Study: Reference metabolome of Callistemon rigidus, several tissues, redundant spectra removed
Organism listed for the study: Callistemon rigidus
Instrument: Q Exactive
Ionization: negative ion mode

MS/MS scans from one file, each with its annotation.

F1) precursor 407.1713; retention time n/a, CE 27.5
m/z 57.035,4 = C3H5O- / 59.014,5 = C2H3O2- / 85.030,7 = C4H5O2- / 95.050,8 = C6H7O- / 111.045,15 = C6H7O2- / 113.025,7 = C5H5O3- / 113.061,5 = C6H9O2- / 165.056,5 = C9H9O3- / 181.051,4 = C9H9O4- / 183.066,36 = C9H11O4- / 207.066,8 = C11H11O4- / 307.118,6 = C16H19O6- / 389.161,10 = C21H25O7- loss of H2O / 407.171,100 = precursor.
The ion is C21H27O8-. (p = 1.00)

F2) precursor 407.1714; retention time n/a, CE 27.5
m/z 121.030,11 = C7H5O2- / 122.038,14 = C7H6O2-• / 149.025,100 = C8H5O3- / 150.033,90 = C8H6O3-• / 164.048,25 = C9H8O3-• / 165.056,96 = C9H9O3- / 166.059,6 / 180.043,5 / 193.087,5 = C11H13O3- / 195.066,50 = C10H11O4- / 196.073,7 / 344.126,12 = C19H20O6-• / 359.150,76 = C20H23O6- loss of CH4O2 / 360.155,8.
The ion is C21H27O8-. (p = 1.00)

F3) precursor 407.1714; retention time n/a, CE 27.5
m/z 111.045,25 = C6H7O2- / 125.061,50 = C7H9O2- / 207.067,29 = C11H11O4- / 209.082,100 = C11H13O4- / 211.061,72 = C10H11O5- / 221.082,53 = C12H13O4- / 225.077,92 = C11H13O5- / 235.061,35 = C12H11O5- / 236.069,24 = C12H12O5-• / 237.077,87 = C12H13O5- / 239.092,44 = C12H15O5- / 253.072,55 = C12H13O6- / 254.079,62 = C12H14O6-• / 389.157,37.
The ion is C21H27O8-. (p = 0.99)

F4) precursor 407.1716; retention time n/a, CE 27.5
m/z 69.028,9 / 93.035,3 / 121.030,4 / 122.037,12 = C7H6O2-• / 149.024,23 = C8H5O3- / 150.032,88 = C8H6O3-• / 151.036,3 / 164.048,3 / 165.056,100 = C9H9O3- / 166.059,4 / 180.043,8 / 195.066,62 = C10H11O4- / 196.071,5 / 359.150,3.
The ion is C21H27O8-. (p = 1.00)

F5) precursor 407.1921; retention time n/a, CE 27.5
m/z 55.019,9 = C3H3O- / 59.014,46 = C2H3O2- / 71.014,65 = C3H3O2- / 73.030,34 = C3H5O2- / 83.014,16 = C4H3O2- / 85.030,34 = C4H5O2- / 89.025,14 = C3H5O3- / 99.009,14 = C4H3O3- / 101.025,67 = C4H5O3- / 113.025,24 = C5H5O3- / 161.046,28 = C6H9O5- / 275.150,100 = C13H23O6- / 276.155,7 / 407.192,60 = precursor.
The ion is C18H31O10-. (p = 1.00)

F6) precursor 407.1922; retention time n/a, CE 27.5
m/z 59.014,40 = C2H3O2- / 69.006,6 / 71.014,58 = C3H3O2- / 73.030,29 = C3H5O2- / 83.014,13 = C4H3O2- / 85.030,33 = C4H5O2- / 89.024,15 = C3H5O3- / 99.009,11 = C4H3O3- / 101.024,60 = C4H5O3- / 113.025,24 = C5H5O3- / 161.046,23 = C6H9O5- / 275.150,100 = C13H23O6- / 276.154,7 / 407.192,59 = precursor.
The ion is C18H31O10-. (p = 1.00)

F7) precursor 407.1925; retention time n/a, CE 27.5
m/z 55.019,5 = C3H3O- / 59.014,36 = C2H3O2- / 71.014,44 = C3H3O2- / 73.029,22 = C3H5O2- / 83.014,14 = C4H3O2- / 85.030,25 = C4H5O2- / 89.024,6 = C3H5O3- / 99.009,7 = C4H3O3- / 101.025,51 = C4H5O3- / 113.025,19 = C5H5O3- / 161.046,24 = C6H9O5- / 261.134,100 = C12H21O6- / 262.138,7 / 407.192,49 = precursor.
The ion is C18H31O10-. (p = 1.00)

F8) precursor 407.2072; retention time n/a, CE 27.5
m/z 85.030,5 = C4H5O2- / 111.045,4 = C6H7O2- / 113.025,5 = C5H5O3- / 125.025,7 = C6H5O3- / 125.061,13 = C7H9O2- / 137.097,19 = C9H13O- / 197.082,25 = C10H13O4- / 207.103,6 = C12H15O3- / 209.082,27 = C11H13O4- / 225.077,6 = C11H13O5- / 251.093,17 = C13H15O5- / 347.186,4 = C20H27O5- loss of C2H4O2 / 389.197,5 = C22H29O6- loss of H2O / 407.208,100 = precursor.
The ion is C22H31O7-. (p = 1.00)

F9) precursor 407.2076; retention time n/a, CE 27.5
m/z 87.045,2 = C4H7O2- / 101.061,4 = C5H9O2- / 125.061,7 = C7H9O2- / 154.027,3 / 167.035,2 = C8H7O4- / 175.076,2 = C11H11O2- / 182.022,14 = C8H6O5-• / 209.082,8 = C11H13O4- / 237.077,5 = C12H13O5- / 238.085,37 = C12H14O5-• / 239.089,3 / 253.145,2 = C14H21O4- / 281.140,2 = C15H21O5- / 407.208,100 = precursor.
Ion C22H31O7-, likely [M-H]- of C22H32O7; structure open. (p = 0.99)

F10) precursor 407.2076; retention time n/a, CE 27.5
m/z 87.045,2 = C4H7O2- / 101.061,3 = C5H9O2- / 125.061,10 = C7H9O2- / 149.097,2 = C10H13O- / 153.019,2 = C7H5O4- / 154.027,2 / 182.022,10 = C8H6O5-• / 209.082,8 = C11H13O4- / 237.077,6 = C12H13O5- / 237.149,2 = C14H21O3- / 238.085,34 = C12H14O5-• / 253.145,2 = C14H21O4- / 281.139,2 = C15H21O5- / 407.208,100 = precursor.
Ion C22H31O7-, likely [M-H]- of C22H32O7; structure open. (p = 0.99)

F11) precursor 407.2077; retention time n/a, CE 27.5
m/z 68.980,10 / 111.045,12 = C6H7O2- / 123.082,5 = C8H11O- / 125.024,8 = C6H5O3- / 165.056,3 / 177.055,10 = C10H9O3- / 195.066,42 = C10H11O4- / 208.074,3 / 209.082,3 / 313.181,6 = C20H25O3- loss of C2H6O4 / 375.181,100 = C21H27O6- loss of CH4O / 376.185,13 / 391.299,3 / 407.207,4 = precursor.
Ion C22H31O7-, likely [M-H]- of C22H32O7; structure open. (p = 0.97)

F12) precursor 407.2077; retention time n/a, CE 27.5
m/z 85.030,4 = C4H5O2- / 95.050,4 = C6H7O- / 113.025,5 = C5H5O3- / 125.024,6 = C6H5O3- / 125.061,15 = C7H9O2- / 137.097,18 = C9H13O- / 197.082,27 = C10H13O4- / 207.103,6 = C12H15O3- / 209.082,28 = C11H13O4- / 221.082,7 = C12H13O4- / 251.093,15 = C13H15O5- / 347.186,4 = C20H27O5- loss of C2H4O2 / 389.199,5 / 407.208,100 = precursor.
The ion is C22H31O7-. (p = 1.00)

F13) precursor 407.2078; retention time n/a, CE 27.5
m/z 87.045,2 = C4H7O2- / 101.061,4 = C5H9O2- / 125.061,9 = C7H9O2- / 149.098,2 = C10H13O- / 154.027,4 / 167.035,2 = C8H7O4- / 180.007,3 / 182.022,17 = C8H6O5-• / 209.082,9 = C11H13O4- / 237.077,6 = C12H13O5- / 238.085,41 = C12H14O5-• / 239.088,3 / 253.145,2 = C14H21O4- / 407.208,100 = precursor.
Ion C22H31O7-, likely [M-H]- of C22H32O7; structure open. (p = 0.99)

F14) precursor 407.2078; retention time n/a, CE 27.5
m/z 85.030,6 = C4H5O2- / 113.025,8 = C5H5O3- / 125.061,15 = C7H9O2- / 197.082,19 = C10H13O4- / 209.082,20 = C11H13O4- / 211.061,7 = C10H11O5- / 221.082,17 = C12H13O4- / 225.077,10 = C11H13O5- / 237.077,10 = C12H13O5- / 239.092,10 = C12H15O5- / 251.093,6 = C13H15O5- / 253.072,6 = C12H13O6- / 254.079,7 = C12H14O6-• / 407.208,100 = precursor.
The ion is C22H31O7-. (p = 1.00)

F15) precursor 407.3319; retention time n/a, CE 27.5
m/z 80.027,1 = C5H4O-• / 81.034,1 = C5H5O- / 97.066,1 = C6H9O- / 137.097,4 = C9H13O- / 149.097,1 = C10H13O- / 375.271,1 / 377.286,2 = C27H37O- loss of C2H6 / 391.301,3 = C28H39O- loss of CH4 / 392.304,1 / 403.302,1 / 405.316,1 / 407.332,100 = precursor.
Ion C29H43O-, likely [M-H]- of C29H44O; structure open. (p = 0.93).
Possible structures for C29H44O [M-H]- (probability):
31% 24-Norursa-3,12-dien-11-one, CC1=CCCC2(C)C1CCC1(C)C2C(=O)C=C2C3C(C)C(C)CCC3(C)CCC21C
69% other

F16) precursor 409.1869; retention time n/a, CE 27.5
m/z 85.066,7 = C5H9O- / 87.045,47 = C4H7O2- / 111.045,39 = C6H7O2- / 139.040,8 = C7H7O3- / 165.056,9 = C9H9O3- / 181.051,14 = C9H9O4- / 208.074,8 / 321.134,9 = C17H21O6- loss of C4H8O2 / 337.202,7 = C19H29O5- loss of C2O3 / 351.087,7 / 365.197,41 = C20H29O6- loss of CO2 / 391.177,100 = C21H27O7- loss of H2O / 392.181,14 / 409.184,21 = precursor.
Ion C21H29O8-, likely [M-H]- of C21H30O8; structure open. (p = 0.99)

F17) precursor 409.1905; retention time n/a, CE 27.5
m/z 69.101,2 / 79.957,17 / 96.960,100 = HO4S- / 121.030,4 / 169.123,2 / 199.134,3 / 329.067,4 / 329.233,14 = C18H33O5- loss of SO3 / 409.190,73 = precursor.
Ion C18H33O8S-, likely [M-H]- of C18H34O8S; structure open. (p = 0.98).
Possible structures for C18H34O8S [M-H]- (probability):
9% CCCCCC(O)C(C=CC(O)CCCCCCCC(=O)O)OS(=O)(=O)O (in silico)
5% CCCCCC(OS(=O)(=O)O)C(O)C=CC(O)CCCCCCCC(=O)O (in silico)
5% CCCCCC(O)C=CC(O)C(CCCCCCCC(=O)O)OS(=O)(=O)O (in silico)
81% other

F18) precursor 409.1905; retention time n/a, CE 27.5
m/z 79.957,2 / 96.960,100 = HO4S- / 165.092,2 / 209.082,10 = C11H13O4- / 270.988,2 / 298.984,3 / 314.007,4 / 329.030,5 / 409.190,38 = precursor.
Ion C18H33O8S-, likely [M-H]- of C18H34O8S; structure open. (p = 0.95).
Possible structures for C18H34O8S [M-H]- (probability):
9% CCCCCC(O)C(C=CC(O)CCCCCCCC(=O)O)OS(=O)(=O)O (in silico)
5% CCCCCC(OS(=O)(=O)O)C(O)C=CC(O)CCCCCCCC(=O)O (in silico)
5% CCCCCC(O)C=CC(O)C(CCCCCCCC(=O)O)OS(=O)(=O)O (in silico)
81% other

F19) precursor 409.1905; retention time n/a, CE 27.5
m/z 79.957,2 / 96.960,100 = HO4S- / 165.092,2 / 209.082,10 = C11H13O4- / 270.988,2 / 298.984,3 / 314.007,4 / 329.030,5 / 409.190,38 = precursor.
Ion C18H33O8S-, likely [M-H]- of C18H34O8S; structure open. (p = 0.95).
Possible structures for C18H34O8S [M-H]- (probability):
9% CCCCCC(O)C(C=CC(O)CCCCCCCC(=O)O)OS(=O)(=O)O (in silico)
5% CCCCCC(OS(=O)(=O)O)C(O)C=CC(O)CCCCCCCC(=O)O (in silico)
5% CCCCCC(O)C=CC(O)C(CCCCCCCC(=O)O)OS(=O)(=O)O (in silico)
81% other

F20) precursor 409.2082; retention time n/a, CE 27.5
m/z 55.019,6 = C3H3O- / 59.014,38 = C2H3O2- / 71.014,50 = C3H3O2- / 73.030,23 = C3H5O2- / 83.014,16 = C4H3O2- / 85.030,27 = C4H5O2- / 89.025,9 = C3H5O3- / 99.009,9 = C4H3O3- / 101.024,53 = C4H5O3- / 113.025,22 = C5H5O3- / 161.046,24 = C6H9O5- / 263.150,100 = C12H23O6- / 264.153,6 / 409.208,27 = precursor.
The ion is C18H33O10-. (p = 1.00)
